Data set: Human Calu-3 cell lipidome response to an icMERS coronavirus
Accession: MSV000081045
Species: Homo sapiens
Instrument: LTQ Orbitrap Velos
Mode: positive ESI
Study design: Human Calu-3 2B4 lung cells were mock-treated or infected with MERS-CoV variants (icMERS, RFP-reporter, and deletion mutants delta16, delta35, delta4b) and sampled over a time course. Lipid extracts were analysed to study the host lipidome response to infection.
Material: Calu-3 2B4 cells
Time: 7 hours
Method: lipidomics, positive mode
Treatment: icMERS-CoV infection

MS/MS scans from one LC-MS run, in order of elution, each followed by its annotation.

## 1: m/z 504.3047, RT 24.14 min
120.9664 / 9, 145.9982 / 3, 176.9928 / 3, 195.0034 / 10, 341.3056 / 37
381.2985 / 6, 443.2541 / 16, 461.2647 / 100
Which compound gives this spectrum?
C23H48NO7P, seen as [M+Na]+: LPE 18:0. The spectrum gives chain length, not branching or attachment site. (lysophosphatidylethanolamine)

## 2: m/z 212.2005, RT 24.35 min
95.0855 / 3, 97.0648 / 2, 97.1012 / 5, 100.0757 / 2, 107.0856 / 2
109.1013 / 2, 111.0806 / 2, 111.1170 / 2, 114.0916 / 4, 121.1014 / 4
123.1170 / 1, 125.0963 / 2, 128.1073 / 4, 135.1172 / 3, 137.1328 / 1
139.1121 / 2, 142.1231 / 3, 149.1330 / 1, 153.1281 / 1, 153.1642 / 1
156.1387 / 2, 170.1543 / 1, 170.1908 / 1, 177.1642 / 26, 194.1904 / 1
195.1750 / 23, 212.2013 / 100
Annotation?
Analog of delta-Tridecalactone (CCCCCCCCC1CCCC(=O)O1); mass difference -0.9840, +HN -O. Ion C13H26NO+, neutral C13H25NO. Probably O replaced by NH (such as acid to amide); the site is not known. The scaffold is a hypothesis.

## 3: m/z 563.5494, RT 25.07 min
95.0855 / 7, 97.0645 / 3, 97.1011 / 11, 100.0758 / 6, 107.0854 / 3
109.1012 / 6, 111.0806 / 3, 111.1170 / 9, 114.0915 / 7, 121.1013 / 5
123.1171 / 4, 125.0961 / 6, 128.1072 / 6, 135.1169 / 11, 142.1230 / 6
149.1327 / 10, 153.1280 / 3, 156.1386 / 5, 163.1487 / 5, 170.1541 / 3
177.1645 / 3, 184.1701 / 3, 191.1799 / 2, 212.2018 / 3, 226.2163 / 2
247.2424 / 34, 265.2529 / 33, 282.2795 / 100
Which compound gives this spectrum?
The ion is C36H71N2O2+. Class: Fatty Acyls. (p = 1.00)

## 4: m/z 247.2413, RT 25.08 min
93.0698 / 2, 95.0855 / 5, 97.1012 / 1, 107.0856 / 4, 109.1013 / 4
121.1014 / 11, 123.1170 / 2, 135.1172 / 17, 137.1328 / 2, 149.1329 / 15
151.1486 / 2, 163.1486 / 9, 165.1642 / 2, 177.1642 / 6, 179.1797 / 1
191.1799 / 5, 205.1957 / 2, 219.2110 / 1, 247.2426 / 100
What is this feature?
The ion is C18H31+. (p = 1.00)

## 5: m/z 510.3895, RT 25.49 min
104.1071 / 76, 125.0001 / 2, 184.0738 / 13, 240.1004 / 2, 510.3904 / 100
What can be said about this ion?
C26H56NO6P, seen as [M+H]+: LPC O-18:0. The spectrum gives chain length, not branching or attachment site. Belongs to ether lysophosphatidylcholine.

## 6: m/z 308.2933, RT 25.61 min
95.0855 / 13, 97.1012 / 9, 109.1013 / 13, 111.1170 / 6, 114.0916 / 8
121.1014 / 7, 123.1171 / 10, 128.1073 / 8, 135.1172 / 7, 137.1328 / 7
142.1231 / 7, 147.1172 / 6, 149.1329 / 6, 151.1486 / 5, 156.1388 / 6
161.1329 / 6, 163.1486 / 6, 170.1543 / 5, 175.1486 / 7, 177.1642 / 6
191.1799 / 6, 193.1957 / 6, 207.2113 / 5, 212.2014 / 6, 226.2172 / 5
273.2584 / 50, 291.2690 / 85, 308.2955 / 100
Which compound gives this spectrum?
The ion is C20H38NO+. (p = 0.99)

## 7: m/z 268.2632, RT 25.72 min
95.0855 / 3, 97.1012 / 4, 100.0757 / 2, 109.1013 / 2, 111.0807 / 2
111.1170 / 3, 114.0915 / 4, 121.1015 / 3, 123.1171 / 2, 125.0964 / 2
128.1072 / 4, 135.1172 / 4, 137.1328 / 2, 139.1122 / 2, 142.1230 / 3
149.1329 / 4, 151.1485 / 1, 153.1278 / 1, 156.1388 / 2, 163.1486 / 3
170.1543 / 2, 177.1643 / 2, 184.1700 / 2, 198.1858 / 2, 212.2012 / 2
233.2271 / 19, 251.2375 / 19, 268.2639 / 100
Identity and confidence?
The ion is C17H34NO+. (p = 0.98)

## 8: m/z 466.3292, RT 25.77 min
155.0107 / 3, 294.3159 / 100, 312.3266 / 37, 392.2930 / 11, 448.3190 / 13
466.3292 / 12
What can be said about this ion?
C23H49NO6P+; most likely C23H48NO6P as [M+H]+. No structure assigned. Class: Glycerophospholipids. (p = 0.98)

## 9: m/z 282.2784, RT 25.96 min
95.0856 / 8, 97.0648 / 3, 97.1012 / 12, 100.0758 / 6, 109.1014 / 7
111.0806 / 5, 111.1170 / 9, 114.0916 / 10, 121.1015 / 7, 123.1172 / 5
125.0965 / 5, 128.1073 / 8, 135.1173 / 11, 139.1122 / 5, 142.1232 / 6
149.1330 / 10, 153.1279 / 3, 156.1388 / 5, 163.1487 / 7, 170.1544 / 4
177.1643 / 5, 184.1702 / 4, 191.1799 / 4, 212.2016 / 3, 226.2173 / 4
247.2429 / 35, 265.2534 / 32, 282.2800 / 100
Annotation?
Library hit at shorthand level: FA 18:1 amide | C18H35NO | [M+H]+. Compound class: fatty acid amide.

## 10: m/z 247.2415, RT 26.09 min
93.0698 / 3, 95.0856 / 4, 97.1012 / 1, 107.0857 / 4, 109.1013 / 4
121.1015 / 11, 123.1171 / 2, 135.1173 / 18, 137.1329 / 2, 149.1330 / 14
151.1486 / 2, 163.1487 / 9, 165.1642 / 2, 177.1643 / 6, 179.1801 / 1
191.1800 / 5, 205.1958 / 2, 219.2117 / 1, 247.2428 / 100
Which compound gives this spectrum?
The ion is C18H31+. (p = 1.00)

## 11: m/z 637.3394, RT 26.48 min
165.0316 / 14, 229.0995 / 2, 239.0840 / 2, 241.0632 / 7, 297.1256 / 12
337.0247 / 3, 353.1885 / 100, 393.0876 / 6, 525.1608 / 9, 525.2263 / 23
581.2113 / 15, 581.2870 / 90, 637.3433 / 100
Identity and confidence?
Not annotated.

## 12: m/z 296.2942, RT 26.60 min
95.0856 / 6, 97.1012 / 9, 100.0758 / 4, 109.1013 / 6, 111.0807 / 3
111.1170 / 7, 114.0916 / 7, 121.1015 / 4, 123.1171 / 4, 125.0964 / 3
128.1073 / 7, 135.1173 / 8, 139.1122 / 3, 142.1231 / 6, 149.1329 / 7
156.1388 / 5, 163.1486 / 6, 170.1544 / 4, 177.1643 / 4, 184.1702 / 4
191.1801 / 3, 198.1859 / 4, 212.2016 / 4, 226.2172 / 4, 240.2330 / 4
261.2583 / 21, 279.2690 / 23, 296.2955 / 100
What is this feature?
The ion is C19H38NO+. (p = 1.00)

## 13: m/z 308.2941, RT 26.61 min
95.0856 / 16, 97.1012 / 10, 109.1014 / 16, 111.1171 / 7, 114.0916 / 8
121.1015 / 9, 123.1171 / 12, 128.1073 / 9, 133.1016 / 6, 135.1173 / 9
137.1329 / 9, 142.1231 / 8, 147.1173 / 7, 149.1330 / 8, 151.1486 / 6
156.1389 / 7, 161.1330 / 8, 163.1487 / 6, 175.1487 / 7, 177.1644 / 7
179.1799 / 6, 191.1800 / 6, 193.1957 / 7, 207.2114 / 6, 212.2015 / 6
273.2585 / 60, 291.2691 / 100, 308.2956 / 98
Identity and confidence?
The ion is C20H38NO+. (p = 0.99)

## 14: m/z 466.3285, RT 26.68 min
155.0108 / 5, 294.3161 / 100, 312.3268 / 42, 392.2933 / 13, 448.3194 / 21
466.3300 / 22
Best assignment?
C23H49NO6P+; most likely C23H48NO6P as [M+H]+. No structure assigned. Class: Glycerophospholipids. (p = 0.98)

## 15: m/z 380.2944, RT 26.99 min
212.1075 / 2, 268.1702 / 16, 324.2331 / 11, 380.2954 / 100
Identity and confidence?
C26H38NO+; most likely C26H37NO as [M+H]+. No structure assigned. (p = 0.92).
Candidates for C26H37NO [M+H]+, with the chance of each: 2-phenyl-N-(2,4,6-tritert-butylphenyl)acetamide, CC(C)(C)c1cc(C(C)(C)C)c(NC(=O)Cc2ccccc2)c(C(C)(C)C)c1 (0.22); Cc1ccc(C(=O)Nc2c(C(C)(C)C)cc(C(C)(C)C)cc2C(C)(C)C)cc1 (in silico) (0.04); none of these (0.74)

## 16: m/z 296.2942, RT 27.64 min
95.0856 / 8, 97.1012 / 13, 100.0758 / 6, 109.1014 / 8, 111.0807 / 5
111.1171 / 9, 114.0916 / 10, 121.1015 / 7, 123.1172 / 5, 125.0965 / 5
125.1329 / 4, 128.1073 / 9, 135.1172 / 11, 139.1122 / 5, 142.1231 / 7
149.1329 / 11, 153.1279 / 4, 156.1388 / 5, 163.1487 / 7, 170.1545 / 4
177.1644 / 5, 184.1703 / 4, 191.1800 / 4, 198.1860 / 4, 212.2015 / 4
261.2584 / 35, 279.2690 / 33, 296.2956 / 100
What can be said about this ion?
The ion is C19H38NO+. (p = 0.99)

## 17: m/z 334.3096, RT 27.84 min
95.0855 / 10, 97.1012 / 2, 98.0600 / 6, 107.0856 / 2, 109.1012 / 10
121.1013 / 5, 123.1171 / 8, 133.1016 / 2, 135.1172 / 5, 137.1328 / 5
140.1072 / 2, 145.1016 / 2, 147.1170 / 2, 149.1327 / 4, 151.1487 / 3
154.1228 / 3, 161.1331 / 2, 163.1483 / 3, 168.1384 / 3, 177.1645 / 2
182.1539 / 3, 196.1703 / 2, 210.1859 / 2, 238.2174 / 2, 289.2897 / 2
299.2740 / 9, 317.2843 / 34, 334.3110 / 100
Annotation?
The ion is C22H40NO+. (p = 1.00)

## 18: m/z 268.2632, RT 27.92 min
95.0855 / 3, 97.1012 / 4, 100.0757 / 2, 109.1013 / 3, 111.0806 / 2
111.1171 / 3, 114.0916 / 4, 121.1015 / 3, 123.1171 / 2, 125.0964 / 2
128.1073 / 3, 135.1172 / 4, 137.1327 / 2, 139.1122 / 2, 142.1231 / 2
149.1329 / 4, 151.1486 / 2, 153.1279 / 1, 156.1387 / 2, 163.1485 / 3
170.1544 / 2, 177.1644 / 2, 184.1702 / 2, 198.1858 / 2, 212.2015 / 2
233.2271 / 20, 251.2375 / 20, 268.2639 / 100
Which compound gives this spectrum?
The ion is C17H34NO+. (p = 0.98)

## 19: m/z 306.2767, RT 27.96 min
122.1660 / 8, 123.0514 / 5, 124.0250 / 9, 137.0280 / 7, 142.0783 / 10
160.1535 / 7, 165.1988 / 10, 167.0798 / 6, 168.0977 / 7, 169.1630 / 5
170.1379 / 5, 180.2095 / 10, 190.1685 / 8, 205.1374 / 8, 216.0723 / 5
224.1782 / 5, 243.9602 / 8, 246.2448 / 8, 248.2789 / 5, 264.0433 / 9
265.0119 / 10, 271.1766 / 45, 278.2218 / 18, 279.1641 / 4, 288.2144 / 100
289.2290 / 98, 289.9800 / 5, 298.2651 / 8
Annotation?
Unassigned.

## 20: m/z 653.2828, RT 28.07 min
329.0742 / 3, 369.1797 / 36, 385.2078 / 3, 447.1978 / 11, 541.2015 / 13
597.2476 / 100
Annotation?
Formula only (level 4): C36H39F3N2O6, [M+H]+.
